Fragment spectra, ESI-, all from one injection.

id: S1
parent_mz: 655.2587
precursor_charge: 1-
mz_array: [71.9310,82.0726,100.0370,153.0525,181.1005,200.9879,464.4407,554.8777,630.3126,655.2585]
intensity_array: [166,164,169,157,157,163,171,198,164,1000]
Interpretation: No annotation. RT 165 s. Energy setting: 57.

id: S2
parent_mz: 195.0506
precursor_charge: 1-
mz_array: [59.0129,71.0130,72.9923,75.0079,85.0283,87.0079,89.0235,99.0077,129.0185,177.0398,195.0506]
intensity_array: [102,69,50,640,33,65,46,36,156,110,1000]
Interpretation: Formula C6H12O7, ion [M-H]-. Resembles Gluconic acid (O=C(O)C(O)C(O)C(O)C(O)CO) but not peak for peak; possibly an isomer. RT 166 s. Energy setting: 57.
Assigned peaks: m/z 59.0129 C2H3O2-; m/z 71.0130 C3H3O2-; m/z 72.9923 C2HO3-; m/z 75.0079 C2H3O3-; m/z 85.0283 C4H5O2-; m/z 87.0079 C3H3O3-; m/z 89.0235 C3H5O3-; m/z 99.0077 C4H3O3-; m/z 129.0185 C5H5O4-; m/z 177.0398 C6H9O6-; m/z 195.0506 precursor

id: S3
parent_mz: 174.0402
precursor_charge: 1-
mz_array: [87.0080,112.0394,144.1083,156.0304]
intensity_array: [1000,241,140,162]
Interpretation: The ion is C6H8NO5-. RT 144 s. Energy setting: 57.
Assigned peaks: m/z 87.0080 C3H3O3-; m/z 112.0394 C5H6NO2-; m/z 156.0304 C6H6NO4-

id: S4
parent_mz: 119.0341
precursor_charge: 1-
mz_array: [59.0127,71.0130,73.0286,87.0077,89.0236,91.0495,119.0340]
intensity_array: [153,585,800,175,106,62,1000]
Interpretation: The ion is C4H7O4-. RT 142 s. Energy setting: 57.
Assigned peaks: m/z 59.0127 C2H3O2-; m/z 71.0130 C3H3O2-; m/z 73.0286 C3H5O2-; m/z 87.0077 C3H3O3-; m/z 89.0236 C3H5O3-; m/z 119.0340 precursor

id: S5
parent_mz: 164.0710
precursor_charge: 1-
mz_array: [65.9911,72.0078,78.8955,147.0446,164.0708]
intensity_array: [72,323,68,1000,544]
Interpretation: Ion C9H10NO2-, likely [M-H]- of C9H11NO2; structure open. RT 146 s. Energy setting: 57.
Assigned peaks: m/z 72.0078 C2H2NO2-; m/z 147.0446 C9H7O2-; m/z 164.0708 precursor
Ranked candidates for C9H11NO2 [M-H]-: Phenylalanine, NC(Cc1ccccc1)C(=O)O, p=41%; other, p=59%

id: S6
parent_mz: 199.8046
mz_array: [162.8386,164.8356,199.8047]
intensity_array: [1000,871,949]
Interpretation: Unassigned. RT 136 s. Energy setting: 57.

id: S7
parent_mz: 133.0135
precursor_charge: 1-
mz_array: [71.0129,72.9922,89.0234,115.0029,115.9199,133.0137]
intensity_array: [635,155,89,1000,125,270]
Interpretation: The ion is C4H5O5-. RT 160 s. Energy setting: 57.
Assigned peaks: m/z 71.0129 C3H3O2-; m/z 72.9922 C2HO3-; m/z 89.0234 C3H5O3-; m/z 115.0029 C4H3O4-; m/z 133.0137 precursor

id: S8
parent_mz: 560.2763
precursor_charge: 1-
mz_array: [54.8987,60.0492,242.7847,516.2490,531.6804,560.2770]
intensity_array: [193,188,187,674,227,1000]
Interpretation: No confident match or formula. RT 145 s. Energy setting: 57.

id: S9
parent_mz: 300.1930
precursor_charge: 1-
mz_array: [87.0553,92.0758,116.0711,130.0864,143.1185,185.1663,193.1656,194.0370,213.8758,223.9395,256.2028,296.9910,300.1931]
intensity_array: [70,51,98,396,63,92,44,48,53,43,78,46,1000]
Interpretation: Ion C14H26N3O4-, likely [M-H]- of C14H27N3O4; structure open. RT 138 s. Energy setting: 57.
Assigned peaks: m/z 87.0553 C3H7N2O-; m/z 116.0711 C5H10NO2-; m/z 130.0864 C6H12NO2-; m/z 143.1185 C7H15N2O-; m/z 256.2028 C13H26N3O2-; m/z 300.1931 precursor
Ranked candidates for C14H27N3O4 [M-H]-: Ala-Val-Leu, CC(C)CC(NC(=O)C(NC(=O)C(C)N)C(C)C)C(=O)O, p=23%; Ala-Val-Ile, CCC(C)C(NC(=O)C(NC(=O)C(C)N)C(C)C)C(=O)O, p=17%; other, p=60%

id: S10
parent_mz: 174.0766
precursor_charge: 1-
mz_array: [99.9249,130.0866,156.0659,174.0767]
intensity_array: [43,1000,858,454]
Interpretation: The ion is C7H12NO4-. RT 159 s. Energy setting: 57.
Assigned peaks: m/z 130.0866 C6H12NO2-; m/z 156.0659 C7H10NO3-; m/z 174.0767 precursor

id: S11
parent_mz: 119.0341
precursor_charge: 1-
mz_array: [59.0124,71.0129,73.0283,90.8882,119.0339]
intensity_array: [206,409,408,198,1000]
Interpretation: The ion is C4H7O4-. RT 151 s. Energy setting: 57.
Assigned peaks: m/z 59.0124 C2H3O2-; m/z 71.0129 C3H3O2-; m/z 73.0283 C3H5O2-; m/z 119.0339 precursor

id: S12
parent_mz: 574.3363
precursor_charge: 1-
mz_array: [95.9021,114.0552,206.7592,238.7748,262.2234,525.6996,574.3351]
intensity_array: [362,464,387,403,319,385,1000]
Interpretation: No annotation. RT 144 s. Energy setting: 57.

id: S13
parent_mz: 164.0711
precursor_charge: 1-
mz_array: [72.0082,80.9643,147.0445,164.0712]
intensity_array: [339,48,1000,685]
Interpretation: The ion is C9H10NO2-. RT 136 s. Energy setting: 57.
Assigned peaks: m/z 72.0082 C2H2NO2-; m/z 147.0445 C9H7O2-; m/z 164.0712 precursor

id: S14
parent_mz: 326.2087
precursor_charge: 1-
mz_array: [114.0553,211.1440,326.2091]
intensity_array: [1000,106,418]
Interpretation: Ion C16H28N3O4-, likely [M-H]- of C16H29N3O4; structure open. RT 140 s. Energy setting: 57.
Assigned peaks: m/z 114.0553 C5H8NO2-; m/z 211.1440 C11H19N2O2-; m/z 326.2091 precursor

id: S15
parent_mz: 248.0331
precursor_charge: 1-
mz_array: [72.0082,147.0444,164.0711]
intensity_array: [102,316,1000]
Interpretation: Unknown. RT 137 s. Energy setting: 57.

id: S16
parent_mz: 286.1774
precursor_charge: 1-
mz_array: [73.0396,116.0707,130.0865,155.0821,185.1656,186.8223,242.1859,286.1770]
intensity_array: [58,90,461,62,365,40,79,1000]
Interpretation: Ion C13H24N3O4-, likely [M-H]- of C13H25N3O4; structure open. RT 140 s. Energy setting: 57.
Assigned peaks: m/z 73.0396 C2H5N2O-; m/z 116.0707 C5H10NO2-; m/z 130.0865 C6H12NO2-; m/z 155.0821 C7H11N2O2-; m/z 185.1656 C10H21N2O-; m/z 242.1859 C12H24N3O2-; m/z 286.1770 precursor
Ranked candidates for C13H25N3O4 [M-H]-: Gly-Val-Leu, CC(C)CC(NC(=O)C(NC(=O)CN)C(C)C)C(=O)O, p=5%; Gly-Val-Ile, CCC(C)C(NC(=O)C(NC(=O)CN)C(C)C)C(=O)O, p=5%; other, p=90%

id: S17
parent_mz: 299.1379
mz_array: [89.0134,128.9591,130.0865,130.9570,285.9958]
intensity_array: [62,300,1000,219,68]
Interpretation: No annotation. RT 140 s. Energy setting: 57.

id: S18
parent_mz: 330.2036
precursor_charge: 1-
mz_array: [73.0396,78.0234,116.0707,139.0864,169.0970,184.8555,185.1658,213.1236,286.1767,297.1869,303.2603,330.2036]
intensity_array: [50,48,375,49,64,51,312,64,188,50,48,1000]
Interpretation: Ion C15H28N3O5-, likely [M-H]- of C15H29N3O5; structure open. RT 142 s. Energy setting: 57.
Assigned peaks: m/z 73.0396 C2H5N2O-; m/z 116.0707 C5H10NO2-; m/z 139.0864 C7H11N2O-; m/z 169.0970 C8H13N2O2-; m/z 185.1658 C10H21N2O-; m/z 213.1236 C10H17N2O3-; m/z 286.1767 C13H24N3O4-; m/z 330.2036 precursor
Ranked candidates for C15H29N3O5 [M-H]-: Thr-Leu-Val, CC(C)CC(NC(=O)C(N)C(C)O)C(=O)NC(C(=O)O)C(C)C, p=14%; Thr-Ile-Val, CCC(C)C(NC(=O)C(N)C(C)O)C(=O)NC(C(=O)O)C(C)C, p=13%; other, p=73%

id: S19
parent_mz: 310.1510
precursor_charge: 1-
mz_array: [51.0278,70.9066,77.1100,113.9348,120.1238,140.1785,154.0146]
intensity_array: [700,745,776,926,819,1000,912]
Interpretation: No annotation. RT 141 s. Energy setting: 57.

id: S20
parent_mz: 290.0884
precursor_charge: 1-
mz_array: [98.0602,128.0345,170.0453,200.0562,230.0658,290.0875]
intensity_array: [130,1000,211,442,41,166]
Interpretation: Ion C11H16NO8-, likely [M-H]- of C11H17NO8; structure open. RT 164 s. Energy setting: 57.
Assigned peaks: m/z 98.0602 C5H8NO-; m/z 128.0345 C5H6NO3-; m/z 170.0453 C7H8NO4-; m/z 200.0562 C8H10NO5-; m/z 230.0658 C9H12NO6-; m/z 290.0875 precursor
Ranked candidates for C11H17NO8 [M-H]-: N-Fructosyl pyroglutamate, O=C(O)C1CCC(=O)N1CC1(O)OC(CO)C(O)C1O, p=30%; O=C(O)C1CCC(=O)N1CC1(O)OCC(O)C(O)C1O, p=17%; O=C(CN1C(=O)CCC1C(=O)O)C(O)C(O)C(O)CO, p=5%; other, p=48%

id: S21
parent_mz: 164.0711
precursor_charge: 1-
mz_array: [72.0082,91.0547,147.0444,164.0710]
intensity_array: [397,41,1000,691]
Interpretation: [M-H]- of C9H11NO2: Phenylalanine, NC(Cc1ccccc1)C(=O)O. RT 141 s. Energy setting: 57.
Assigned peaks: m/z 72.0082 C2H2NO2-; m/z 91.0547 C7H7- (*Cc1ccccc1); m/z 147.0444 C9H7O2-; m/z 164.0710 precursor
Ranked candidates for C9H11NO2 [M-H]-: Phenylalanine, NC(Cc1ccccc1)C(=O)O, p=97%; other, p=3%

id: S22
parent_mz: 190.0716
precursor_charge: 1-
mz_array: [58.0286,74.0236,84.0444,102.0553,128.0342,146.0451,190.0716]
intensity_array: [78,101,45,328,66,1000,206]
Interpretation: The ion is C7H12NO5-. RT 146 s. Energy setting: 57.
Assigned peaks: m/z 58.0286 C2H4NO-; m/z 74.0236 C2H4NO2-; m/z 84.0444 C4H6NO-; m/z 102.0553 C4H8NO2-; m/z 128.0342 C5H6NO3-; m/z 146.0451 C5H8NO4-; m/z 190.0716 precursor

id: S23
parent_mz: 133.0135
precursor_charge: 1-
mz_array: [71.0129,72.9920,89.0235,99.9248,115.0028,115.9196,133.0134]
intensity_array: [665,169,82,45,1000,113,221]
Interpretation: The ion is C4H5O5-. RT 164 s. Energy setting: 57.
Assigned peaks: m/z 71.0129 C3H3O2-; m/z 72.9920 C2HO3-; m/z 89.0235 C3H5O3-; m/z 115.0028 C4H3O4-; m/z 133.0134 precursor

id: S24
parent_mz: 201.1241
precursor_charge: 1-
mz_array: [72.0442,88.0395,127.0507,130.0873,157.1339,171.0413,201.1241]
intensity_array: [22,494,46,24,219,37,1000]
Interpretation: Tentative composition C9H17N2O3-. Class: Carboxylic acids and derivatives. RT 153 s. Energy setting: 57.
Assigned peaks: m/z 72.0442 C3H6NO-; m/z 88.0395 C3H6NO2-; m/z 127.0507 C5H7N2O2-; m/z 130.0873 C6H12NO2-; m/z 157.1339 C8H17N2O-; m/z 201.1241 precursor

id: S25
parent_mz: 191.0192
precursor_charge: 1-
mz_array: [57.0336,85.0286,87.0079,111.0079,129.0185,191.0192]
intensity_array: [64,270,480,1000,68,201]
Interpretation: Level 2: Citric acid | C6H8O7 | [M-H]- | O=C(O)CC(O)(CC(=O)O)C(=O)O. RT 155 s. Energy setting: 57.
Assigned peaks: m/z 57.0336 C3H5O-; m/z 85.0286 C4H5O2-; m/z 87.0079 C3H3O3-; m/z 111.0079 C5H3O3-; m/z 129.0185 C5H5O4-; m/z 191.0192 precursor

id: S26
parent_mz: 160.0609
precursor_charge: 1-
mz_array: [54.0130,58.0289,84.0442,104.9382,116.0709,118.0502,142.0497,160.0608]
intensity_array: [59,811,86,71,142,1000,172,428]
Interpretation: Ion C6H10NO4-, likely [M-H]- of C6H11NO4; structure open. RT 152 s. Energy setting: 57.
Assigned peaks: m/z 58.0289 C2H4NO-; m/z 84.0442 C4H6NO-; m/z 116.0709 C5H10NO2-; m/z 118.0502 C4H8NO3-; m/z 142.0497 C6H8NO3-; m/z 160.0608 precursor
Ranked candidates for C6H11NO4 [M-H]-: 2-acetamido-4-hydroxybutanoic acid, CC(=O)NC(CCO)C(=O)O, p=25%; other, p=75%

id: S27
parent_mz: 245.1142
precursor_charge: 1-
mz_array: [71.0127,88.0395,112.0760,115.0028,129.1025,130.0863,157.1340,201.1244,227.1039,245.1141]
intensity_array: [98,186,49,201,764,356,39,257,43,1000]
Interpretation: The ion is C10H17N2O5-. RT 156 s. Energy setting: 57.
Assigned peaks: m/z 71.0127 C3H3O2-; m/z 88.0395 C3H6NO2-; m/z 112.0760 C6H10NO-; m/z 115.0028 C4H3O4-; m/z 129.1025 C6H13N2O-; m/z 130.0863 C6H12NO2-; m/z 157.1340 C8H17N2O-; m/z 201.1244 C9H17N2O3-; m/z 227.1039 C10H15N2O4-; m/z 245.1141 precursor

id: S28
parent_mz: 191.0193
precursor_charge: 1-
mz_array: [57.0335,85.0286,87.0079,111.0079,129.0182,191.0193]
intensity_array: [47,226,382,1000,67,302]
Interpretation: [M-H]-, C6H8O7, C(=O)(O)CC(O)(CC(=O)O)C(=O)O, Citric acid [level 2]. RT 164 s. Energy setting: 57.
Assigned peaks: m/z 57.0335 C3H5O-; m/z 85.0286 C4H5O2-; m/z 87.0079 C3H3O3-; m/z 111.0079 C5H3O3-; m/z 129.0182 C5H5O4-; m/z 191.0193 precursor

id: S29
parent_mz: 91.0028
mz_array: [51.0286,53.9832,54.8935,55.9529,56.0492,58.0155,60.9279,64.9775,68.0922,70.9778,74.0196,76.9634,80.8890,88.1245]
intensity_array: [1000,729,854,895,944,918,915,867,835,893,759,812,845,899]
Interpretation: No annotation. RT 161 s. Energy setting: 57.

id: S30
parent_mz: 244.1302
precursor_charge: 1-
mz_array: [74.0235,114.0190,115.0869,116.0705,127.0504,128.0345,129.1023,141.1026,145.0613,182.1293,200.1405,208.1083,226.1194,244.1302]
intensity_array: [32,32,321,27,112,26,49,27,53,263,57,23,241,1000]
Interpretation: The ion is C10H18N3O4-. RT 165 s. Energy setting: 57.
Assigned peaks: m/z 74.0235 C2H4NO2-; m/z 114.0190 C4H4NO3-; m/z 115.0869 C5H11N2O-; m/z 116.0705 C5H10NO2-; m/z 127.0504 C5H7N2O2-; m/z 128.0345 C5H6NO3-; m/z 129.1023 C6H13N2O-; m/z 141.1026 C7H13N2O-; m/z 145.0613 C5H9N2O3-; m/z 182.1293 C9H16N3O-; m/z 200.1405 C9H18N3O2-; m/z 208.1083 C10H14N3O2-; m/z 226.1194 C10H16N3O3-; m/z 244.1302 precursor

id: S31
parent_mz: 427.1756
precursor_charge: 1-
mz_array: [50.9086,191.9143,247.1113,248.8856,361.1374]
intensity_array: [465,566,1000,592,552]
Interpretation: No confident match or formula. RT 144 s. Energy setting: 57.

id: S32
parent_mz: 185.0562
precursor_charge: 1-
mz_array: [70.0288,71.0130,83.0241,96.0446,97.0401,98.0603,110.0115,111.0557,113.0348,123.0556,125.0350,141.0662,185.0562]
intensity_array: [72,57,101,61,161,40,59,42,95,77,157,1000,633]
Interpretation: The ion is C7H9N2O4-. RT 148 s. Energy setting: 57.
Assigned peaks: m/z 70.0288 C3H4NO-; m/z 71.0130 C3H3O2-; m/z 83.0241 C3H3N2O-; m/z 96.0446 C5H6NO-; m/z 97.0401 C4H5N2O-; m/z 98.0603 C5H8NO-; m/z 111.0557 C5H7N2O-; m/z 113.0348 C4H5N2O2-; m/z 123.0556 C6H7N2O-; m/z 125.0350 C5H5N2O2-; m/z 141.0662 C6H9N2O2-; m/z 185.0562 precursor

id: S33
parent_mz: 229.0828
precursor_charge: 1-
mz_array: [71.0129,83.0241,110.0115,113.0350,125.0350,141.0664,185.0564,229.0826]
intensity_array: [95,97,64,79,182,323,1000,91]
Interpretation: Ion C9H13N2O5-, likely [M-H]- of C9H14N2O5; structure open. RT 148 s. Energy setting: 57.
Assigned peaks: m/z 71.0129 C3H3O2-; m/z 83.0241 C3H3N2O-; m/z 113.0350 C4H5N2O2-; m/z 125.0350 C5H5N2O2-; m/z 141.0664 C6H9N2O2-; m/z 185.0564 C7H9N2O4-; m/z 229.0826 precursor
Ranked candidates for C9H14N2O5 [M-H]-: CC(O)C1NC(=O)C(CCC(=O)O)NC1=O (in silico), p=22%; other, p=78%

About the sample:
Instrument: Thermo Q Exactive HF hybrid Orbitrap
Material: bacterial growth medium
Dose: 20 µM
Medium: Brain Heart Infusion
Treatment: Carbinoxaminemaleate
Run type: medium control
This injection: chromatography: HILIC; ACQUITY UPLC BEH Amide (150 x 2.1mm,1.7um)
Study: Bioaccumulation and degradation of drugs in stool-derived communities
